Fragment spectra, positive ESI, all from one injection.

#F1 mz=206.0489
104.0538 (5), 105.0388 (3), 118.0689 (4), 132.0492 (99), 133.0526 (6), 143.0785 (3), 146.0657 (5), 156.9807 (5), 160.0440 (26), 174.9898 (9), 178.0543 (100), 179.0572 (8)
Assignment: Formula only (level 4): C7H11NO4S, [M+H]+. Eluted at 145 s.
Peak assignments: 104.0538 C4H10NS+ | 118.0689 C5H12NS+ (C2O4 lost) | 132.0492 C5H10NOS+ (C2H2O3 lost) | 160.0440 C6H10NO2S+ (CH2O2 lost) | 178.0543 C6H12NO3S+ (CO lost)

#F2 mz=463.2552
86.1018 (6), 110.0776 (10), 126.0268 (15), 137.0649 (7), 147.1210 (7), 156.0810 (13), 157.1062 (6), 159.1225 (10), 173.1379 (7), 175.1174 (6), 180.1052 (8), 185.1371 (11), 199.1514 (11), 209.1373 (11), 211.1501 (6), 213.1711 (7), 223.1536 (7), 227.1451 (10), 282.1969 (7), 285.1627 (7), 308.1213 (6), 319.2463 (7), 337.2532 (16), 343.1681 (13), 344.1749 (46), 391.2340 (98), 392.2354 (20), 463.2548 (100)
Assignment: Composition C26H39O5S+; not identified further. May be an in-source fragment. Confidence 0.93. Eluted at 249 s.
Peak assignments: 137.0649 C5H13O2S+ | 147.1210 C8H19S+ | 157.1062 C9H17S+ | 159.1225 C9H19S+ | 173.1379 C10H21S+ | 175.1174 C9H19OS+ | 185.1371 C11H21S+ | 199.1514 C12H23S+ | 209.1373 C13H21S+ | 211.1501 C16H19+ | 227.1451 C16H19O+ | 337.2532 C24H33O+ | 391.2340 C23H35O3S+ (C3H4O2 lost) | 463.2548 precursor

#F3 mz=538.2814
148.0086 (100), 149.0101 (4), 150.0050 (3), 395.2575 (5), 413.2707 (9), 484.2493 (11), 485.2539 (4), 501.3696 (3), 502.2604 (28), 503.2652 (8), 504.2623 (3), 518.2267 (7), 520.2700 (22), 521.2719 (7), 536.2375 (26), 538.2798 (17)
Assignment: Likely formula C26H45NO7S ([M+Na]+, ion C26H45NNaO7S+). Likely class: Steroids and steroid derivatives. Confidence 0.98. Eluted at 255 s.
Possible structures for C26H45NO7S [M+Na]+ (probability): taurohyocholic acid, CC(CCC(=O)NCCS(=O)(=O)O)C1CCC2C3C(O)C(O)C4CC(O)CCC4(C)C3CCC12C: 30% | CC(CCC(=O)NCCS(=O)(=O)O)C1CCC2C3C(O)CC4CC(O)CCC4(C)C3C(O)CC12C: 4% | CC(CCC(=O)NCCS(=O)(=O)O)C1CCC2C3CC(O)C4CC(O)CCC4(C)C3CC(O)C12C: 4% | something else: 62%
Peak assignments: 148.0086 C4H6NO3S+ | 520.2700 C26H43NNaO6S+ (H2O lost) | 538.2798 precursor

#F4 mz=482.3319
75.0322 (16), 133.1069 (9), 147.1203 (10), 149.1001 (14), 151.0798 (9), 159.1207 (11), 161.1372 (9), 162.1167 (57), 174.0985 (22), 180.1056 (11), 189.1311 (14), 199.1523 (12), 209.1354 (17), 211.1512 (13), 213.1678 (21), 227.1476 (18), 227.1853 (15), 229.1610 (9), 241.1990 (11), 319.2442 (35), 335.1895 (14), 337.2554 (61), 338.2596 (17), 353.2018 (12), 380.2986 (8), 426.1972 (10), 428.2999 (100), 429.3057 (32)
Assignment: Likely formula C27H47NO4S ([M+H]+, ion C27H48NO4S+). Likely class: Steroids and steroid derivatives. Confidence 0.95. Eluted at 335 s.
Possible structures for C27H47NO4S [M+H]+ (probability): CSCCNC(=O)CCC(C)C1CCC2C3C(O)CC4CC(O)CCC4(C)C3CC(O)C12C: 52% | CSCCNC(=O)CCC(C)C1CCC2C3C(O)C(O)C4CC(O)CCC4(C)C3CCC12C: 9% | something else: 39%
Peak assignments: 147.1203 C8H19S+ | 149.1001 C7H17OS+ | 151.0798 C6H15O2S+ | 159.1207 C9H19S+ | 161.1372 C9H21S+ | 180.1056 C7H18NO2S+ | 189.1311 C10H21OS+ | 199.1523 C12H23S+ | 213.1678 C13H25S+ | 227.1476 C13H23OS+ | 227.1853 C14H27S+ | 229.1610 C16H21O+ | 241.1990 C15H29S+ | 319.2442 C24H31+ | 428.2999 C27H42NOS+ (3 H2O lost)

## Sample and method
Organism: Mus musculus
Instrument: impact
Preparation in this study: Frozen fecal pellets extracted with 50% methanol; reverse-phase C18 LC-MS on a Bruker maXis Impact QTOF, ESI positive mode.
Extract: 50% methanol
Treatment: Trypanosoma cruzi infection (CL+Luc)
Time: day 35 post-infection
Method: LC-MS C18 positive ESI, maXis Impact
Material: feces
Infection phase: post
Latitude and longitude as deposited: 32.84 N, 117.26 W
Health: Chagas disease (infected)
